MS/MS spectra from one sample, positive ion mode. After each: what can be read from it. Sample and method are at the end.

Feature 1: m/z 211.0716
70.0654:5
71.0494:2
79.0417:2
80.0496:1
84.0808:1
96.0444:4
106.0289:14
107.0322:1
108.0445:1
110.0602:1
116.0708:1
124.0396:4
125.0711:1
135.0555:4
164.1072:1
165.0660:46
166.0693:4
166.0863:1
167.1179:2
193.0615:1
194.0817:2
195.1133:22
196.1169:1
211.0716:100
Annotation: Composition C9H11N2O4+; not identified further. Likely class: Pyridines and derivatives. Possibly formed in the source. (p = 1.00). Retention 20 s.
Fragment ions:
211.0716: precursor
165.0660: C8H9N2O2+ loss of CH2O2
135.0555: C7H7N2O+ loss of C2H4O3
124.0396: C6H6NO2+ loss of C3H5NO2
106.0289: C6H4NO+
96.0444: C5H6NO+
70.0654: C4H8N+

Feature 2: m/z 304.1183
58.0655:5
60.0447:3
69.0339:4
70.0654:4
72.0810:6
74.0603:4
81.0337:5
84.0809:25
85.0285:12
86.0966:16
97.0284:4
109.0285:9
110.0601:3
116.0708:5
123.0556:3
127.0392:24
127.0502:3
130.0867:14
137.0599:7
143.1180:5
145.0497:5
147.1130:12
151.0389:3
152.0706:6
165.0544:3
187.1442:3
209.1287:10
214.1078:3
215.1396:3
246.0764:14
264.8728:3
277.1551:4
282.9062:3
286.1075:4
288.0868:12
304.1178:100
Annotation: Tentative composition C16H18NO5+. (p = 0.53). Retention 38 s.
Candidates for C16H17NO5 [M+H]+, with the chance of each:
2-morpholin-4-ylethyl 2-oxochromene-3-carboxylate, O=C(OCCN1CCOCC1)c1cc2ccccc2oc1=O: 0.39
something else: 0.61
Fragment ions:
304.1178: precursor
288.0868: C15H14NO5+ loss of CH4
286.1075: C16H16NO4+ loss of H2O
246.0764: C13H12NO4+ loss of C3H6O
165.0544: C9H9O3+
152.0706: C8H10NO2+
151.0389: C8H7O3+
145.0497: C6H9O4+
137.0599: C8H9O2+
130.0867: C6H12NO2+
127.0392: C6H7O3+
116.0708: C5H10NO2+
110.0601: C6H8NO+
109.0285: C6H5O2+
97.0284: C5H5O2+
86.0966: C5H12N+
85.0285: C4H5O2+
84.0809: C5H10N+
81.0337: C5H5O+
74.0603: C3H8NO+
72.0810: C4H10N+
70.0654: C4H8N+
69.0339: C4H5O+
60.0447: C2H6NO+
58.0655: C3H8N+

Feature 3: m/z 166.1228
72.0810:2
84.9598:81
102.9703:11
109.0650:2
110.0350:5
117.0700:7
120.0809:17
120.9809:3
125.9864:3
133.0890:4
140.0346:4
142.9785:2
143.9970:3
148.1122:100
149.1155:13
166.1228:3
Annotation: Composition C10H16NO+; not identified further. Likely class: Benzene and substituted derivatives. (p = 1.00). Retention 54 s.
Fragment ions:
166.1228: precursor
148.1122: C10H14N+ loss of H2O
120.0809: C8H10N+ loss of C2H6O
117.0700: C9H9+ loss of CH7NO

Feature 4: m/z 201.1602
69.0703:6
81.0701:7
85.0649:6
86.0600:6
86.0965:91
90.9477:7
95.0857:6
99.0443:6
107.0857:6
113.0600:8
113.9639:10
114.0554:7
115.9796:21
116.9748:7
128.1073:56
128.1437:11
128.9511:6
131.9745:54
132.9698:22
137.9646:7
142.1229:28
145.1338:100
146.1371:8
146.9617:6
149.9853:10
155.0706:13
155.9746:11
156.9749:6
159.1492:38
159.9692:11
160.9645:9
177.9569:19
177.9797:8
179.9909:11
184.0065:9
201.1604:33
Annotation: Ion C10H21N2O2+, likely [M+H]+ of C10H20N2O2; structure open. Likely class: Carboxylic acids and derivatives. (p = 0.94). Retention 80 s.
Candidates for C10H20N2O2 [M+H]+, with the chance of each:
CCC(=O)NCCCCCNC(C)=O (in silico): 0.15
something else: 0.85
Fragment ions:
201.1604: precursor
159.1492: C8H19N2O+ loss of C2H2O
145.1338: C7H17N2O+ loss of C3H4O
142.1229: C8H16NO+ loss of C2H5NO
128.1437: C8H18N+ loss of C2H3NO2
128.1073: C7H14NO+ loss of C3H7NO
114.0554: C5H8NO2+ loss of C5H13N
113.0600: C6H9O2+ loss of C4H12N2
107.0857: C8H11+ loss of C2H10N2O2
99.0443: C5H7O2+
95.0857: C7H11+
86.0965: C5H12N+
86.0600: C4H8NO+
85.0649: C5H9O+
81.0701: C6H9+
69.0703: C5H9+

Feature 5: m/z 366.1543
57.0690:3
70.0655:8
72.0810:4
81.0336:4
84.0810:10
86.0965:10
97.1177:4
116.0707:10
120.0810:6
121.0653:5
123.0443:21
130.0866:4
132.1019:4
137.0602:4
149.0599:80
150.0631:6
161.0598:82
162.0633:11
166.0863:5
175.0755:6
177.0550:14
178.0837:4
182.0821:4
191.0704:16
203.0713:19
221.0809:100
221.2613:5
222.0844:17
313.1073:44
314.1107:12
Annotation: Ion C18H24NO7+, likely [M+NH4]+ of C18H20O7; structure open. (p = 0.96). Retention 159 s.
Fragment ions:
313.1073: C18H17O5+ loss of 2 H2O + NH3
221.0809: C12H13O4+
203.0713: C12H11O3+
191.0704: C11H11O3+
177.0550: C10H9O3+
175.0755: C11H11O2+
166.0863: C9H12NO2+
161.0598: C10H9O2+
149.0599: C9H9O2+
137.0602: C8H9O2+
123.0443: C7H7O2+
121.0653: C8H9O+
81.0336: C5H5O+

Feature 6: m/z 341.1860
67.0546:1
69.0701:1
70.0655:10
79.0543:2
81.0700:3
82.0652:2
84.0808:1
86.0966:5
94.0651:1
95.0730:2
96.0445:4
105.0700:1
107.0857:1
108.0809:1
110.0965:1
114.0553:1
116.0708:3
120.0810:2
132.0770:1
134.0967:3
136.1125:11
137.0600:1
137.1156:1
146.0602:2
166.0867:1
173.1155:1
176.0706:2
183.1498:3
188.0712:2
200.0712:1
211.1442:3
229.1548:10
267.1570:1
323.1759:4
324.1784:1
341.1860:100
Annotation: Ion C20H25N2O3+, likely [M+H]+ of C20H24N2O3; structure open. (p = 0.95). Retention 157 s.
Candidates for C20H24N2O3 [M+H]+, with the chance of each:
3-hydroxyquinidine, C=CC1(O)CN2CCC1CC2C(O)c1ccnc2ccc(OC)cc12: 0.09
C=CC1CN2CCC1CC2C(O)C1=c2cc(OC)ccc2=NC(=O)C1: 0.08
C=CC1CN2CCC1CC2C(O)C1=C2OC2Nc2ccc(OC)cc21: 0.03
something else: 0.80
Fragment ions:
341.1860: precursor
323.1759: C20H23N2O2+ loss of H2O
211.1442: C11H19N2O2+
200.0712: C12H10NO2+
188.0712: C11H10NO2+
183.1498: C10H19N2O+
176.0706: C10H10NO2+
166.0867: C9H12NO2+
146.0602: C9H8NO+
137.0600: C8H9O2+
136.1125: C9H14N+
134.0967: C9H12N+
120.0810: C8H10N+
116.0708: C5H10NO2+
114.0553: C5H8NO2+
110.0965: C7H12N+
108.0809: C7H10N+
107.0857: C8H11+
105.0700: C8H9+
96.0445: C5H6NO+
94.0651: C6H8N+
86.0966: C5H12N+
84.0808: C5H10N+
82.0652: C5H8N+
81.0700: C6H9+
79.0543: C6H7+
70.0655: C4H8N+
69.0701: C5H9+
67.0546: C5H7+

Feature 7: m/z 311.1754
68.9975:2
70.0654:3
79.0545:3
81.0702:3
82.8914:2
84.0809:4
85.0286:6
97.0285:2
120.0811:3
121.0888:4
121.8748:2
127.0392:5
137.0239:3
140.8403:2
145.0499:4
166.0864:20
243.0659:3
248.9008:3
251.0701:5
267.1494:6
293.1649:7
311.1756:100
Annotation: Formula C19H22N2O2 ([M+H]+), rings plus double bonds: 10. No structure assigned. Retention 112 s.
Fragment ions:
311.1756: precursor
293.1649: C19H21N2O+ loss of H2O
267.1494: C17H19N2O+ loss of C2H4O
166.0864: C9H12NO2+
121.0888: C8H11N+•
120.0811: C8H10N+
97.0285: C5H5O2+
85.0286: C4H5O2+
84.0809: C5H10N+
81.0702: C6H9+
79.0545: C6H7+
70.0654: C4H8N+
68.9975: C3HO2+

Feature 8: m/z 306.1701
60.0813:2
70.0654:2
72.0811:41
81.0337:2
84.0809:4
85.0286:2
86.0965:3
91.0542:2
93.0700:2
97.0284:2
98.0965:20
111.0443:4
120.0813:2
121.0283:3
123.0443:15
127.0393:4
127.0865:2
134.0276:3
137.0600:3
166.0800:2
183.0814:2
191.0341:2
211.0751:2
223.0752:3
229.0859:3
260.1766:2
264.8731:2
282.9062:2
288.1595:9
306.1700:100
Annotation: Tentative composition C17H24NO4+. (p = 0.68). Retention 46 s.
Fragment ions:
306.1700: precursor
288.1595: C17H22NO3+ loss of H2O
229.0859: C14H13O3+ loss of C3H11NO
211.0751: C14H11O2+ loss of C3H13NO2
191.0341: C10H7O4+
137.0600: C8H9O2+
127.0393: C6H7O3+
123.0443: C7H7O2+
121.0283: C7H5O2+
111.0443: C6H7O2+
98.0965: C6H12N+
97.0284: C5H5O2+
91.0542: C7H7+
86.0965: C5H12N+
85.0286: C4H5O2+
84.0809: C5H10N+
81.0337: C5H5O+
72.0811: C4H10N+
70.0654: C4H8N+
60.0813: C3H10N+

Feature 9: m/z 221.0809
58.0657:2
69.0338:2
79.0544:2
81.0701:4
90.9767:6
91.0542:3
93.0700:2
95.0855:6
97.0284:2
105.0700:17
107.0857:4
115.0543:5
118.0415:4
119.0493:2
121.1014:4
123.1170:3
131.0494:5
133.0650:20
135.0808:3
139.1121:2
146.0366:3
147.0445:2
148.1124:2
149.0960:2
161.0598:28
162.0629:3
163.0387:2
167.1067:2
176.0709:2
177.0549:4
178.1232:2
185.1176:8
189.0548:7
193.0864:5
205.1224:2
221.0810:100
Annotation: Composition C12H13O4+; not identified further. (p = 1.00). Retention 153 s.
Fragment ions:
221.0810: precursor
193.0864: C11H13O3+ loss of CO
189.0548: C11H9O3+ loss of CH4O
177.0549: C10H9O3+ loss of C2H4O
163.0387: C9H7O3+ loss of C3H6O
161.0598: C10H9O2+ loss of C2H4O2
149.0960: C10H13O+ loss of C2O3
147.0445: C9H7O2+ loss of C3H6O2
135.0808: C9H11O+ loss of C3H2O3
133.0650: C9H9O+ loss of C3H4O3
131.0494: C9H7O+ loss of C3H6O3
121.1014: C9H13+ loss of C3O4
119.0493: C8H7O+
118.0415: C8H6O+•
115.0543: C9H7+
107.0857: C8H11+
105.0700: C8H9+
97.0284: C5H5O2+
93.0700: C7H9+
91.0542: C7H7+
81.0701: C6H9+
79.0544: C6H7+
69.0338: C4H5O+

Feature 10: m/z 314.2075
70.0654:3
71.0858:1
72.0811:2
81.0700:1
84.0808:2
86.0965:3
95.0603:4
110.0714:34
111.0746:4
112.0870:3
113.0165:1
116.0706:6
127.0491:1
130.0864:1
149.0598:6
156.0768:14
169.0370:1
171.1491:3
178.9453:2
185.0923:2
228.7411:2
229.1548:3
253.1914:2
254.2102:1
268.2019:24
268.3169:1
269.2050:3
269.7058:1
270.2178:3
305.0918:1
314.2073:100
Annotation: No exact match. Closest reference: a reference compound, CCCCCCCCC(=O)NC(Cc1c[nH]cn1)C(=O)O ([M+H]+ 296.1969), shifted by +18.0106 (+H2O). That gives C15H28N3O4+. Treat the relationship as a lead only. Retention 62 s.
Fragment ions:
314.2073: precursor
270.2178: C14H28N3O2+ loss of CO2
268.2019: C14H26N3O2+ loss of CH2O2
253.1914: C14H25N2O2+ loss of CH3NO2
156.0768: C6H10N3O2+
116.0706: C5H10NO2+
112.0870: C5H10N3+
110.0714: C5H8N3+
95.0603: C5H7N2+
86.0965: C5H12N+
84.0808: C5H10N+
81.0700: C6H9+
72.0811: C4H10N+
70.0654: C4H8N+

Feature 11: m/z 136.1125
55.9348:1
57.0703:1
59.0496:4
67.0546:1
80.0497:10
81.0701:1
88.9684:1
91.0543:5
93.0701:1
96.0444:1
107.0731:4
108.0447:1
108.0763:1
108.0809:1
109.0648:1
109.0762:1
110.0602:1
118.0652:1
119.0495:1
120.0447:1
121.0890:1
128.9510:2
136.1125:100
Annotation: Composition C9H14N+; not identified further. (p = 0.98). Retention 29 s.
Fragment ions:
136.1125: precursor
121.0890: C8H11N+•
108.0809: C7H10N+ loss of C2H4
107.0731: C7H9N+•
93.0701: C7H9+ loss of C2H5N
91.0543: C7H7+ loss of C2H7N
81.0701: C6H9+ loss of C3H5N
80.0497: C5H6N+ loss of C4H8
67.0546: C5H7+ loss of C4H7N
57.0703: C4H9+ loss of C5H5N

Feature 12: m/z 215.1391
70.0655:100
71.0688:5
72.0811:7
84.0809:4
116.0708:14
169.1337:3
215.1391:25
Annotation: Neutral formula C10H18N2O3 ([M+H]+); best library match H-Pro-Val-OH, SMILES CC(C)C(NC(=O)C1CCCN1)C(=O)O. Class: Organic acids and derivatives / Carboxylic acids and derivatives. Retention 23 s.
Fragment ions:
215.1391: precursor
169.1337: C9H17N2O+ loss of CH2O2
116.0708: C5H10NO2+ loss of C5H9NO
84.0809: C5H10N+
72.0811: C4H10N+ valine immonium
70.0655: C4H8N+ pyrrolinium (proline/pyrrolidine immonium)
